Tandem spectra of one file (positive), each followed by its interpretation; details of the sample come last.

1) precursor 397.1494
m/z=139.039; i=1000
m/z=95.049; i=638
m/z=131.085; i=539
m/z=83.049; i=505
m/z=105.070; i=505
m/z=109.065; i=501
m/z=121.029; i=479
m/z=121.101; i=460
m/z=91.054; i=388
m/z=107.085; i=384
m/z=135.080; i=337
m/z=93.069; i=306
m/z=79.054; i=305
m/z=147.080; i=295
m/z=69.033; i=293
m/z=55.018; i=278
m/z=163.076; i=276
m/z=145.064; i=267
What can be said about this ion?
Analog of Pretoxin (C=C(C)C1C2OC(=O)C1C1(O)C3OC3C3(CC(C(C)O)C(=O)O3)C1(C)C2O); mass difference +15.9949, +O. Ion C19H25O9+, neutral C19H24O9. The link is tentative. tR 3.6 min.
Annotated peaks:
  55.018 C3H3O+
  69.033 C4H5O+
  79.054 C6H7+
  83.049 C5H7O+
  91.054 C7H7+
  93.069 C7H9+
  95.049 C6H7O+
  105.070 C8H9+
  107.085 C8H11+
  109.065 C7H9O+
  131.085 C10H11+
  135.080 C9H11O+
  139.039 C7H7O3+
  145.064 C10H9O+
  147.080 C10H11O+
  163.076 C10H11O2+

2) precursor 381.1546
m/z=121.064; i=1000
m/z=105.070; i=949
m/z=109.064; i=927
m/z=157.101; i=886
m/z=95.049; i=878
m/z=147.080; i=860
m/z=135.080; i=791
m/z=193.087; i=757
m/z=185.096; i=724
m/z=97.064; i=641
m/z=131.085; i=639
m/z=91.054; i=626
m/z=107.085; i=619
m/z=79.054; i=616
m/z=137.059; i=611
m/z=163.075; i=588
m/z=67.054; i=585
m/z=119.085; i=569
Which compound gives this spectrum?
Ion C19H25O8+, likely [M+H]+ of C19H24O8; structure open. tR 3.7 min.
Chance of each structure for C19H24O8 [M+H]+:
  Pretoxin, C=C(C)C1C2OC(=O)C1C1(O)C3OC3C3(CC(C(C)O)C(=O)O3)C1(C)C2O, p=0.24
  none of these, p=0.76
Annotated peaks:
  67.054 C5H7+
  79.054 C6H7+
  91.054 C7H7+
  95.049 C6H7O+
  97.064 C6H9O+
  105.070 C8H9+
  107.085 C8H11+
  109.064 C7H9O+
  119.085 C9H11+
  121.064 C8H9O+
  131.085 C10H11+
  135.080 C9H11O+
  137.059 C8H9O2+
  147.080 C10H11O+
  157.101 C12H13+
  163.075 C10H11O2+
  185.096 C13H13O+
  193.087 C11H13O3+

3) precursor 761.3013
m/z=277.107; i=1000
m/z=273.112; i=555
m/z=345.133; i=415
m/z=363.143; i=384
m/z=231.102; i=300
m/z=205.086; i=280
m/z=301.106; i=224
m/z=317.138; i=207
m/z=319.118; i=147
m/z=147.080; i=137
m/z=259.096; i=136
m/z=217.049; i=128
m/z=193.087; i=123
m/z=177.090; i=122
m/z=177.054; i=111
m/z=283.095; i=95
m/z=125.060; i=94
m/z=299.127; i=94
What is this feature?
The ion is C38H49O16+. tR 3.9 min.
Annotated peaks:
  125.060 C7H9O2+
  147.080 C10H11O+
  177.054 C10H9O3+
  177.090 C11H13O2+
  193.087 C11H13O3+
  205.086 C12H13O3+
  217.049 C12H9O4+
  231.102 C14H15O3+
  259.096 C15H15O4+
  273.112 C16H17O4+
  277.107 C15H17O5+
  283.095 C17H15O4+
  299.127 C18H19O4+
  301.106 C17H17O5+
  317.138 C18H21O5+
  319.118 C17H19O6+
  345.133 C19H21O6+
  363.143 C19H23O7+

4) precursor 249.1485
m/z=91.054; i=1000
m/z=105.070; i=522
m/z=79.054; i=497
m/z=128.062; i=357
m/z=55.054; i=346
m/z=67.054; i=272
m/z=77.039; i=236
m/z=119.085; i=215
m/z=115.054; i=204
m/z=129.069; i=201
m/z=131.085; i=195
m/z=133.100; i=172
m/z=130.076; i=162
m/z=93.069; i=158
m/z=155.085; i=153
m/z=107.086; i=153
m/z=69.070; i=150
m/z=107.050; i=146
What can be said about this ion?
The ion is C15H21O3+. tR 4.2 min.
Annotated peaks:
  55.054 C4H7+
  67.054 C5H7+
  69.070 C5H9+
  77.039 C6H5+
  79.054 C6H7+
  91.054 C7H7+
  93.069 C7H9+
  105.070 C8H9+
  107.086 C8H11+
  115.054 C9H7+
  119.085 C9H11+
  128.062 C10H8+•
  129.069 C10H9+
  131.085 C10H11+
  133.100 C10H13+
  155.085 C12H11+ (loss of C3H10O3)

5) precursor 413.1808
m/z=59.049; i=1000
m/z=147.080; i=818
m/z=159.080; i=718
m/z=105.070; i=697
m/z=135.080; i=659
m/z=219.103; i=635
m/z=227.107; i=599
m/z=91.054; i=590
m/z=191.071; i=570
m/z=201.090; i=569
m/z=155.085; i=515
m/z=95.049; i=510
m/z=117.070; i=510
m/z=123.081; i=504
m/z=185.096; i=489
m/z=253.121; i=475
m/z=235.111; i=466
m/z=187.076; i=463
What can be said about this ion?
Ion C20H29O9+, likely [M+H]+ of C20H28O9; structure open. tR 4.5 min.
Chance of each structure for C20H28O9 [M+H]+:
  Austrobuxusin K, COC(C)C1(O)CC2(OC1=O)C1OC1C1(O)C3C(=O)OC(C3C(C)C)C(O)C21C, p=0.15
  COC1C(O)C2C(=C3C(O)C(O)C4(CC(C(C)O)C(=O)O4)C31C)C(=O)OC2(C)C, p=0.07
  COC1C2OC(=O)C(C2(O)C(C)C)C2(O)C3OC3C3(CC(C(C)O)C(=O)O3)C12C (in silico), p=0.05
  COC1C2OC(=O)C(C2C(C)(C)O)C2(O)C3OC3C3(CC(C(C)O)C(=O)O3)C12C, p=0.04
  none of these, p=0.69
Annotated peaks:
  59.049 C3H7O+
  91.054 C7H7+
  95.049 C6H7O+
  105.070 C8H9+
  117.070 C9H9+
  123.081 C8H11O+
  135.080 C9H11O+
  147.080 C10H11O+
  155.085 C12H11+
  159.080 C11H11O+
  185.096 C13H13O+
  187.076 C12H11O2+
  191.071 C11H11O3+
  201.090 C13H13O2+
  227.107 C15H15O2+
  235.111 C17H15O+
  253.121 C17H17O2+

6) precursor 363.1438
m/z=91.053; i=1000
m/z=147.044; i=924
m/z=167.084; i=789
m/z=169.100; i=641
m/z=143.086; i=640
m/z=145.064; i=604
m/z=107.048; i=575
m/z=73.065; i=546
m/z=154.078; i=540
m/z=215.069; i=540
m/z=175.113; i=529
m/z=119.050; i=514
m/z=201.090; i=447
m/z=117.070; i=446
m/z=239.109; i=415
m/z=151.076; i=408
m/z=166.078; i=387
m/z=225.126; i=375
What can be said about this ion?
The ion is C19H23O7+. tR 5.0 min.
Annotated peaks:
  73.065 C4H9O+
  91.053 C7H7+
  107.048 C7H7O+
  117.070 C9H9+
  119.050 C8H7O+
  143.086 C11H11+
  145.064 C10H9O+
  147.044 C9H7O2+
  151.076 C9H11O2+
  154.078 C12H10+•
  166.078 C13H10+•
  201.090 C13H13O2+
  215.069 C13H11O3+

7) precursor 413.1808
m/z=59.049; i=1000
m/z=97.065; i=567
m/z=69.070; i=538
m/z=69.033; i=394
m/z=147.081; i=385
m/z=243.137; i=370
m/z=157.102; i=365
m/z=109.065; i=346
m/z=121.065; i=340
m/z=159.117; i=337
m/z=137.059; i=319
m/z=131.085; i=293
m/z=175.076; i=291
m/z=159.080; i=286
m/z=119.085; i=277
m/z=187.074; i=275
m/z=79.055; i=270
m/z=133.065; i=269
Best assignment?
Ion C20H29O9+, likely [M+H]+ of C20H28O9; structure open. tR 5.2 min.
Chance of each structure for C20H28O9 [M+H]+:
  Austrobuxusin K, COC(C)C1(O)CC2(OC1=O)C1OC1C1(O)C3C(=O)OC(C3C(C)C)C(O)C21C, p=0.15
  none of these, p=0.85
Annotated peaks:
  59.049 C3H7O+
  69.033 C4H5O+
  69.070 C5H9+
  79.055 C6H7+
  97.065 C6H9O+
  109.065 C7H9O+
  119.085 C9H11+
  121.065 C8H9O+
  131.085 C10H11+
  133.065 C9H9O+
  137.059 C8H9O2+
  147.081 C10H11O+
  157.102 C12H13+
  159.080 C11H11O+
  159.117 C12H15+
  175.076 C11H11O2+
  187.074 C12H11O2+
  243.137 C16H19O2+

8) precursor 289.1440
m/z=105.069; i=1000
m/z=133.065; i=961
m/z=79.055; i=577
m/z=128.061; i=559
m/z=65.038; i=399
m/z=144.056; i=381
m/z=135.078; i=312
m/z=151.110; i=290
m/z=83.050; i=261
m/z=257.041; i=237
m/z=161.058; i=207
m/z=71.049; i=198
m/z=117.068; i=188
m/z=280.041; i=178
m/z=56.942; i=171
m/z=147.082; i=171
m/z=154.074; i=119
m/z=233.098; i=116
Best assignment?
The ion is C17H21O4+. tR 5.7 min.
Annotated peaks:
  65.038 C5H5+
  71.049 C4H7O+
  79.055 C6H7+
  83.050 C5H7O+
  105.069 C8H9+
  128.061 C10H8+•
  133.065 C9H9O+
  144.056 C10H8O+•

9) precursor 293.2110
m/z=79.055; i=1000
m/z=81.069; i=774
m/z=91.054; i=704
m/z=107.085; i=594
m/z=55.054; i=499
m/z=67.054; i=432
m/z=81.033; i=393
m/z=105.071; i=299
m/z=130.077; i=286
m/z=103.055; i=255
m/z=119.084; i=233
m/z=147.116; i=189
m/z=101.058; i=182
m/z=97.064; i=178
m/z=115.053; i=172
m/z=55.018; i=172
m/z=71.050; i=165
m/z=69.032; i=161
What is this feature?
The ion is C18H29O3+. tR 6.1 min.
Annotated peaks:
  55.018 C3H3O+
  55.054 C4H7+
  67.054 C5H7+
  71.050 C4H7O+
  79.055 C6H7+
  81.033 C5H5O+
  81.069 C6H9+
  91.054 C7H7+
  97.064 C6H9O+
  103.055 C8H7+
  107.085 C8H11+
  130.077 C10H10+•
  147.116 C11H15+

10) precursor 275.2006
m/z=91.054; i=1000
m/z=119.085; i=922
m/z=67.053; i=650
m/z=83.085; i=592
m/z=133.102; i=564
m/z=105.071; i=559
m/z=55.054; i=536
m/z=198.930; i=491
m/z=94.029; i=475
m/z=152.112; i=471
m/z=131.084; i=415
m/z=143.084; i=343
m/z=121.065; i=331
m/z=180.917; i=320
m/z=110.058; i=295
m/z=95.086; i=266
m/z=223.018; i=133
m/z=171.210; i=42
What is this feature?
The ion is C18H27O2+. tR 6.1 min.
Annotated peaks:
  55.054 C4H7+
  67.053 C5H7+
  83.085 C6H11+
  91.054 C7H7+
  95.086 C7H11+
  105.071 C8H9+
  119.085 C9H11+
  121.065 C8H9O+
  133.102 C10H13+

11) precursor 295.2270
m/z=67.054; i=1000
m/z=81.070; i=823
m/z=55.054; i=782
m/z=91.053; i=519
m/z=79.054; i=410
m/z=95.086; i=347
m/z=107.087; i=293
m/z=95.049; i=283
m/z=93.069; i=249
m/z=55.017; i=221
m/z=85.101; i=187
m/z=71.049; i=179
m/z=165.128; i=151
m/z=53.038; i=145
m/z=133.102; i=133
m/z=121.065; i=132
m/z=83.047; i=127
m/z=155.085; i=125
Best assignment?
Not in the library, but it fragments like FA 18:4 offset by +18.0106 = +H2O. Ion formula C18H31O3+. The formula is firmer than the structure. tR 6.4 min.
Annotated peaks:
  53.038 C4H5+
  55.017 C3H3O+
  55.054 C4H7+
  67.054 C5H7+
  71.049 C4H7O+
  79.054 C6H7+
  81.070 C6H9+
  91.053 C7H7+
  95.049 C6H7O+
  95.086 C7H11+
  133.102 C10H13+
  165.128 C11H17O+

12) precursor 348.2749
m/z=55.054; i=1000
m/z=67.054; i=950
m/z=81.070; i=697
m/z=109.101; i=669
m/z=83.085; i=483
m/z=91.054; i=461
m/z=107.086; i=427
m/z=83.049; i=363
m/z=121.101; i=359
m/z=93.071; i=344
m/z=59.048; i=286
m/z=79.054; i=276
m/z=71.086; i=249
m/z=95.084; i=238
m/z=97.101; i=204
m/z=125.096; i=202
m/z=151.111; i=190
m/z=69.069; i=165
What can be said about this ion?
Ion C18H38NO5+, likely [M+NH4]+ of C18H34O5; structure open. tR 6.5 min.
Annotated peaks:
  55.054 C4H7+
  59.048 C3H7O+
  67.054 C5H7+
  69.069 C5H9+
  71.086 C5H11+
  79.054 C6H7+
  81.070 C6H9+
  83.049 C5H7O+
  83.085 C6H11+
  91.054 C7H7+
  97.101 C7H13+
  107.086 C8H11+
  109.101 C8H13+
  121.101 C9H13+
  125.096 C8H13O+
  151.111 C10H15O+

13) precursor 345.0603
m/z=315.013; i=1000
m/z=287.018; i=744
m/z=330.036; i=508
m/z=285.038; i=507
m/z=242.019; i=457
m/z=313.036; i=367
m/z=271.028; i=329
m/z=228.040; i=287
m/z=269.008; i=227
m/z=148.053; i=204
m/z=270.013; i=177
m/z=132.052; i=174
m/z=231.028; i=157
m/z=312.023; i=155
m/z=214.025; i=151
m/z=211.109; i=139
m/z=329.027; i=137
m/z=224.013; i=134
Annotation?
Ion C17H13O8+, likely [M+H]+ of C17H12O8; structure open. tR 6.6 min.
Chance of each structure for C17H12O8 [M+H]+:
  COc1cc2c(=O)oc3c(OC)c(O)cc4c(=O)oc(c1OC)c2c34, p=0.37
  COc1c(OC)c2oc(=O)c3cc(O)c(O)c4oc(=O)c(c1C)c2c43, p=0.13
  COc1cc2c(=O)oc3c(OC)c(OC)cc4c(=O)oc(c1O)c2c34, p=0.10
  COc1cc2oc(=O)c3c(OC)c(O)cc4oc(=O)c(c1OC)c2c43, p=0.03
  none of these, p=0.37
Annotated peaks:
  231.028 C12H7O5+
  285.038 C15H9O6+ (loss of C2H4O2)
  330.036 C16H10O8+•

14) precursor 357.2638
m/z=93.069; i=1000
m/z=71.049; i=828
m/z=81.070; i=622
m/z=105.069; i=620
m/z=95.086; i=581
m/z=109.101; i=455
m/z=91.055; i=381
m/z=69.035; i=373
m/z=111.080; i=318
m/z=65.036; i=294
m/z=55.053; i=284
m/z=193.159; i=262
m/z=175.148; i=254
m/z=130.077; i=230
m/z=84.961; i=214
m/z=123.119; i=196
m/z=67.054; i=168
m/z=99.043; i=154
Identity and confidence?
Ion C20H37O5+, likely [M+H]+ of C20H36O5; structure open. tR 6.7 min.
Annotated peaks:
  55.053 C4H7+
  67.054 C5H7+
  71.049 C4H7O+
  81.070 C6H9+
  91.055 C7H7+
  93.069 C7H9+
  95.086 C7H11+
  99.043 C5H7O2+
  105.069 C8H9+
  109.101 C8H13+
  111.080 C7H11O+
  130.077 C10H10+•
  175.148 C13H19+
  193.159 C13H21O+

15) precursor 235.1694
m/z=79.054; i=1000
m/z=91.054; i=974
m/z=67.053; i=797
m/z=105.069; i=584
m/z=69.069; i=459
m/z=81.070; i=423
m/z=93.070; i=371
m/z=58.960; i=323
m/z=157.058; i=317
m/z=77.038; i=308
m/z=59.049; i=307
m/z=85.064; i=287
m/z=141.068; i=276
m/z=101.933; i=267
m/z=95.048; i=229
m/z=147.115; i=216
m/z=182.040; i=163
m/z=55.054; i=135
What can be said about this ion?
The ion is C15H23O2+. tR 6.7 min.
Chance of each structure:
  Polygodial, CC1(C)CCCC2(C)C(C=O)C(C=O)=CCC12 as [M+H]+, p=0.46
  Punctatin D, CC1(C)CC2C1(O)CCC1(C)C(O)C=CC21CO as [M+H-H2O]+, p=0.04
  none of these, p=0.50
Annotated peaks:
  55.054 C4H7+
  59.049 C3H7O+
  67.053 C5H7+
  69.069 C5H9+
  77.038 C6H5+
  79.054 C6H7+
  81.070 C6H9+
  85.064 C5H9O+
  91.054 C7H7+
  93.070 C7H9+
  95.048 C6H7O+
  105.069 C8H9+

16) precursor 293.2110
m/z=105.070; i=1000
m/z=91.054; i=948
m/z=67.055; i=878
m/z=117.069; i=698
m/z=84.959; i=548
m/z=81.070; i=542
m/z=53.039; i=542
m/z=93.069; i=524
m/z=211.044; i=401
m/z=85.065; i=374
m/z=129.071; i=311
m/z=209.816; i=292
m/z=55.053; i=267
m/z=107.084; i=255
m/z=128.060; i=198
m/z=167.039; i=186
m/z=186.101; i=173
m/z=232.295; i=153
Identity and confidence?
The ion is C18H29O3+. tR 6.7 min.
Annotated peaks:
  53.039 C4H5+
  67.055 C5H7+
  81.070 C6H9+
  85.065 C5H9O+
  91.054 C7H7+
  93.069 C7H9+
  105.070 C8H9+
  117.069 C9H9+

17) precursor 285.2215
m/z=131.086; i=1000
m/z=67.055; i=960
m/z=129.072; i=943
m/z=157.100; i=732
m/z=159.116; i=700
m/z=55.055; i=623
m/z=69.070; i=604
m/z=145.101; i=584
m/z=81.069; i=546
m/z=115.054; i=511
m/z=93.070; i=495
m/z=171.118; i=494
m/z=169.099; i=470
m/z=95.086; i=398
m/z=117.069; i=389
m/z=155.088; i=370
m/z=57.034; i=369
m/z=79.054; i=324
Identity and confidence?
The ion is C20H29O+. tR 6.8 min.
Annotated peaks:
  55.055 C4H7+
  57.034 C3H5O+
  67.055 C5H7+
  69.070 C5H9+
  79.054 C6H7+
  81.069 C6H9+
  93.070 C7H9+
  95.086 C7H11+
  115.054 C9H7+
  117.069 C9H9+
  131.086 C10H11+
  145.101 C11H13+
  157.100 C12H13+
  159.116 C12H15+

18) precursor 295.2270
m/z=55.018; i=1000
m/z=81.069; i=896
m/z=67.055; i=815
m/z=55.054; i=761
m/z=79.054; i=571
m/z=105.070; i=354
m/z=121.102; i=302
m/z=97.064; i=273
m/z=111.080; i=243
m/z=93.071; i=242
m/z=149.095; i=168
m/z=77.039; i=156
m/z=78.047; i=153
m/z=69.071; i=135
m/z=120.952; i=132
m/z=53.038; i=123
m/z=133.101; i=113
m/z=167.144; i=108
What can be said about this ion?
Ion C18H31O3+, likely [M+H]+ of C18H30O3; structure open. tR 7.0 min.
Annotated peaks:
  53.038 C4H5+
  55.018 C3H3O+
  55.054 C4H7+
  67.055 C5H7+
  69.071 C5H9+
  77.039 C6H5+
  78.047 C6H6+•
  79.054 C6H7+
  81.069 C6H9+
  97.064 C6H9O+
  105.070 C8H9+
  111.080 C7H11O+
  121.102 C9H13+
  133.101 C10H13+
  149.095 C10H13O+

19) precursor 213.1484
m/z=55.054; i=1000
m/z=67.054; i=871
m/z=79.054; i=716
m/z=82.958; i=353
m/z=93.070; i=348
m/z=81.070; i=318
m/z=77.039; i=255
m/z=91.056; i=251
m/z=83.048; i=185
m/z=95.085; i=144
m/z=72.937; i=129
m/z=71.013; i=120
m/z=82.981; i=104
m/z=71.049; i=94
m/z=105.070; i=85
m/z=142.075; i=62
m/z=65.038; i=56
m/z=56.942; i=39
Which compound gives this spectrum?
The ion is C12H21O3+. tR 7.0 min.
Annotated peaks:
  55.054 C4H7+
  65.038 C5H5+
  67.054 C5H7+
  71.013 C3H3O2+
  71.049 C4H7O+
  77.039 C6H5+
  79.054 C6H7+
  81.070 C6H9+
  83.048 C5H7O+
  93.070 C7H9+
  95.085 C7H11+
  105.070 C8H9+

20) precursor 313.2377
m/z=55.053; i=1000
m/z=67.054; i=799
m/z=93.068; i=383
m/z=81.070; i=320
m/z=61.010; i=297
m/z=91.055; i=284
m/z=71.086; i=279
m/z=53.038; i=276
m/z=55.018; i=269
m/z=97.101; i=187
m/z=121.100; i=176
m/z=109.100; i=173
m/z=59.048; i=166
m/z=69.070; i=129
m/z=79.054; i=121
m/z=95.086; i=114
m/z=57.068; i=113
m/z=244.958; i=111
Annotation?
The ion is C18H33O4+. tR 7.1 min.
Annotated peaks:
  53.038 C4H5+
  55.018 C3H3O+
  55.053 C4H7+
  67.054 C5H7+
  69.070 C5H9+
  71.086 C5H11+
  79.054 C6H7+
  81.070 C6H9+
  95.086 C7H11+
  97.101 C7H13+

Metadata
Organism or sample type: Austrobuxus carunculatus
Preparation in this study: Fruit extracted with ethyl acetate; Agilent 6540 Q-TOF LC-MS/MS, DDA, positive ionisation.
Material: fruit
Extract: ethyl acetate
Method: Agilent 6540 Q-TOF, DDA, positive mode
Dataset: Austrobuxus carunculatus submission
